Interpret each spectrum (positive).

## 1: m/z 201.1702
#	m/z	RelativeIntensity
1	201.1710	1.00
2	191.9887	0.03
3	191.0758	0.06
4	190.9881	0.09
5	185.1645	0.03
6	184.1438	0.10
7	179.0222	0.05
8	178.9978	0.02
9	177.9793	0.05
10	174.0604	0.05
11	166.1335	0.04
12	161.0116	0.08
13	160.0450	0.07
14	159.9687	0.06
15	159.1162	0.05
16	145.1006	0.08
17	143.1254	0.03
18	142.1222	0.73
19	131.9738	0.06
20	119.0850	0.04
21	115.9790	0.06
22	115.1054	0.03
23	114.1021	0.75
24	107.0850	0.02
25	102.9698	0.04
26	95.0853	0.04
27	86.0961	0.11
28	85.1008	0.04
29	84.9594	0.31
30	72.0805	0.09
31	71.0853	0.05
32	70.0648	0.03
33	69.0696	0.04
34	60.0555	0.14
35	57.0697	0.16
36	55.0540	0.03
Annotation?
Likely formula C9H20N4O ([M+H]+, ion C9H21N4O+). Estimated probability 0.98. RT = 361 s.
Peak formulas, by exact mass: 57.0697 = C4H9+ loss of C5H12N4O; 69.0696 = C5H9+ loss of C4H12N4O; 70.0648 = C4H8N+ loss of C5H13N3O; 71.0853 = C5H11+ loss of C4H10N4O; 72.0805 = C4H10N+ loss of C5H11N3O; 85.1008 = C6H13+ loss of C3H8N4O; 86.0961 = C5H12N+ loss of C4H9N3O; 95.0853 = C7H11+ loss of C2H10N4O; 114.1021 = C5H12N3+ loss of C4H9NO; 142.1222 = C8H16NO+ loss of CH5N3; 166.1335 = C9H16N3+ loss of H2O + NH3; 184.1438 = C9H18N3O+ loss of NH3; 201.1710 = precursor

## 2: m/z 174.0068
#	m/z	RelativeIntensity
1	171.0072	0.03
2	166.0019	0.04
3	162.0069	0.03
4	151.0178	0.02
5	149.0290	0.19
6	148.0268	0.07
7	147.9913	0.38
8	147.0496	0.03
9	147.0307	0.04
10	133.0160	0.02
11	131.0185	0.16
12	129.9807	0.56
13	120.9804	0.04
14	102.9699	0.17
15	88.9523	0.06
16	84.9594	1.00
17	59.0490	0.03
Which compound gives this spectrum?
Unknown. RT = 370 s

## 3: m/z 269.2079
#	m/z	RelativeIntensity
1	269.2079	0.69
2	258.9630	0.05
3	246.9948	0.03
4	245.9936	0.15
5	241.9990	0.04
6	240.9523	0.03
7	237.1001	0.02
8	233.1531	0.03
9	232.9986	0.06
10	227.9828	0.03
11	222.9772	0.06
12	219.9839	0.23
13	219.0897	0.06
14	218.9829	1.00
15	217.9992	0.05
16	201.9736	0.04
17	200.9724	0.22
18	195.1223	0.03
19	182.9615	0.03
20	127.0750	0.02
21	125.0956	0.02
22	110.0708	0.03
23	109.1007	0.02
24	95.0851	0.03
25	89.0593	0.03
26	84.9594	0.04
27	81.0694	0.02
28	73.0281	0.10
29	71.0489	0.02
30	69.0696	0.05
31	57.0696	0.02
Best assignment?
No annotation. RT = 364 s

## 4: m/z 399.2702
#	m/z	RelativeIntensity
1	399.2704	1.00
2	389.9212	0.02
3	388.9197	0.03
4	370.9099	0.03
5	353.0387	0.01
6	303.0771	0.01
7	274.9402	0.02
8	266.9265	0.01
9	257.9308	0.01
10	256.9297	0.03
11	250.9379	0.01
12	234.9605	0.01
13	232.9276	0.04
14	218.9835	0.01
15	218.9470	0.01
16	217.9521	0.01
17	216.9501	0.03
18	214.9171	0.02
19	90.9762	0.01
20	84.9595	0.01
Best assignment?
No confident match or formula. RT = 377 s

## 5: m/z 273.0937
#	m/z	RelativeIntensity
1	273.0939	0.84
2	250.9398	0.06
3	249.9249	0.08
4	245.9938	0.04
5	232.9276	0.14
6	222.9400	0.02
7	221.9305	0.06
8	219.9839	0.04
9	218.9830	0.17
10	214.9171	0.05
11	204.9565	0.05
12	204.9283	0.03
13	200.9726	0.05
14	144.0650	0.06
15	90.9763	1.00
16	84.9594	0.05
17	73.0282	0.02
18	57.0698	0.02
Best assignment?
Unknown. RT = 369 s

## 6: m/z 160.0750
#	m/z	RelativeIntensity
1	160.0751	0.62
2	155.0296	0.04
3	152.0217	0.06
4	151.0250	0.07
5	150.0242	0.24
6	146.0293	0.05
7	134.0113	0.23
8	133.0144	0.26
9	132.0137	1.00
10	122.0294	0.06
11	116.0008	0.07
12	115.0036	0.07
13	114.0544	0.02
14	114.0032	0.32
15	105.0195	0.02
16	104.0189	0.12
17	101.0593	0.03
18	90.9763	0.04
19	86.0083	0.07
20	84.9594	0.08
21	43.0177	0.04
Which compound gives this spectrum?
Unknown. RT = 362 s

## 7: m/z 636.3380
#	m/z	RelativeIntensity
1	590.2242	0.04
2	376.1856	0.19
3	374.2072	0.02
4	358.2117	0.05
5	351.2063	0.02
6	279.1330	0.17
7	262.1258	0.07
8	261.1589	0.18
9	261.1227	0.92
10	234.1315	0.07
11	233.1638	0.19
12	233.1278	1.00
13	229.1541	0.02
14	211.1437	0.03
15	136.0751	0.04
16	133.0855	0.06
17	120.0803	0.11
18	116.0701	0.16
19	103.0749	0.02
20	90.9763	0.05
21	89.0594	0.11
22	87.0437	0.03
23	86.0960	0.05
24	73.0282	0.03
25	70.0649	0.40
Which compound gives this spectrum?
Likely formula C34H45N5O7 ([M+H]+, ion C34H46N5O7+). Estimated probability 0.97. RT = 361 s.
Peak formulas, by exact mass: 70.0649 = C4H8N+; 86.0960 = C5H12N+; 116.0701 = C5H10NO2+; 120.0803 = C8H10N+; 233.1278 = C13H17N2O2+; 233.1638 = C14H21N2O+; 261.1227 = C14H17N2O3+; 261.1589 = C15H21N2O2+; 279.1330 = C14H19N2O4+; 358.2117 = C20H28N3O3+; 376.1856 = C19H26N3O5+
Ranked candidates for C34H45N5O7 [M+H]+: CCC(C)C(NC(=O)C(N)Cc1ccccc1)C(=O)N1CCCC1C(=O)NC(Cc1ccc(O)cc1)C(=O)N1CCCC1C(=O)O (in silico) (0.07); CC(C)CC(NC(=O)C(N)Cc1ccccc1)C(=O)N1CCCC1C(=O)NC(Cc1ccc(O)cc1)C(=O)N1CCCC1C(=O)O (in silico) (0.03); other (0.90)

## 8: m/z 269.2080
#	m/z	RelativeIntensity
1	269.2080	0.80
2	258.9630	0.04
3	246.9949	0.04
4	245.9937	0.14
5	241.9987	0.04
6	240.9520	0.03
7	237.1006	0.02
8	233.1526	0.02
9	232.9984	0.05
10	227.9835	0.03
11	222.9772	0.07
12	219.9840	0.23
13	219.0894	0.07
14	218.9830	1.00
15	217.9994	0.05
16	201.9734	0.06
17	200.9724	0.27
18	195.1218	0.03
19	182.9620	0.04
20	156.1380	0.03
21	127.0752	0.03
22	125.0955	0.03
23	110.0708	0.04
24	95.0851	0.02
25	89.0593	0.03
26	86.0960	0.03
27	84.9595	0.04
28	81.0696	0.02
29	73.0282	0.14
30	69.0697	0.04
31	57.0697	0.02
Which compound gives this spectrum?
Unassigned. RT = 361 s

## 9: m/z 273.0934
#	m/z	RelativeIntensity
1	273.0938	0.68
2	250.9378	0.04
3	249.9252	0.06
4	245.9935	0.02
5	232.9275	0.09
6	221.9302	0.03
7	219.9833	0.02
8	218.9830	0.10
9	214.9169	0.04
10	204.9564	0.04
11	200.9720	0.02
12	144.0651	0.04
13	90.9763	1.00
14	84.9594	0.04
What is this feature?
Unknown. RT = 374 s

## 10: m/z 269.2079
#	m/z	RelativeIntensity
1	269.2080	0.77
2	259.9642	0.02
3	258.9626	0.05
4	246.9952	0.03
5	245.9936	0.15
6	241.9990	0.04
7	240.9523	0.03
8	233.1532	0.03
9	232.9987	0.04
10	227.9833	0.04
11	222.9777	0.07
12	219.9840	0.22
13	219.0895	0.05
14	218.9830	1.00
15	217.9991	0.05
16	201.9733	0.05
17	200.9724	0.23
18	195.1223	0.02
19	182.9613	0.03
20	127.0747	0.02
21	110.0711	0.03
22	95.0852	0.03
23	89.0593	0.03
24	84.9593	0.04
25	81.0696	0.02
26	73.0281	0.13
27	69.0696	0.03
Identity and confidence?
Unknown. RT = 365 s

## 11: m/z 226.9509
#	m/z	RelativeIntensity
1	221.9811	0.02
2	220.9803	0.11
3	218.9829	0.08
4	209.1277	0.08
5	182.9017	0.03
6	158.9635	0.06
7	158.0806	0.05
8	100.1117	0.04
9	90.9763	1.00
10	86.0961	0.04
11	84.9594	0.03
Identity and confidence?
No confident match or formula. RT = 375 s

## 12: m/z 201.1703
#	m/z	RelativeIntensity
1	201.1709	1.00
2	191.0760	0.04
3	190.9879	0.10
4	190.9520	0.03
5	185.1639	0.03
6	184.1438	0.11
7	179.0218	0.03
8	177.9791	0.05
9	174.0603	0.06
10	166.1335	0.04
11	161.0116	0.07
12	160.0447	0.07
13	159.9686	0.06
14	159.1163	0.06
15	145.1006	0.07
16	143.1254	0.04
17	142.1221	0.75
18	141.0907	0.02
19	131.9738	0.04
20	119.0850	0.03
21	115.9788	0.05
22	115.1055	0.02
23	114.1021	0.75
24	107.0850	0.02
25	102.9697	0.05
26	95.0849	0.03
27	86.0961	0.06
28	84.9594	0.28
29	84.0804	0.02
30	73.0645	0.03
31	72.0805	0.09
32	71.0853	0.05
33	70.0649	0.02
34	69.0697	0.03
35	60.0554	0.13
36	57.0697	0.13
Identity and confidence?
Likely formula C9H20N4O ([M+H]+, ion C9H21N4O+). Estimated probability 0.98. RT = 364 s.
Peak formulas, by exact mass: 57.0697 = C4H9+ loss of C5H12N4O; 71.0853 = C5H11+ loss of C4H10N4O; 72.0805 = C4H10N+ loss of C5H11N3O; 86.0961 = C5H12N+ loss of C4H9N3O; 114.1021 = C5H12N3+ loss of C4H9NO; 142.1221 = C8H16NO+ loss of CH5N3; 166.1335 = C9H16N3+ loss of H2O + NH3; 184.1438 = C9H18N3O+ loss of NH3; 201.1709 = precursor

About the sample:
Species: Archangium primigenium
Mass spectrometer: Orbitrap Fusion
Method: Orbitrap Fusion
Study: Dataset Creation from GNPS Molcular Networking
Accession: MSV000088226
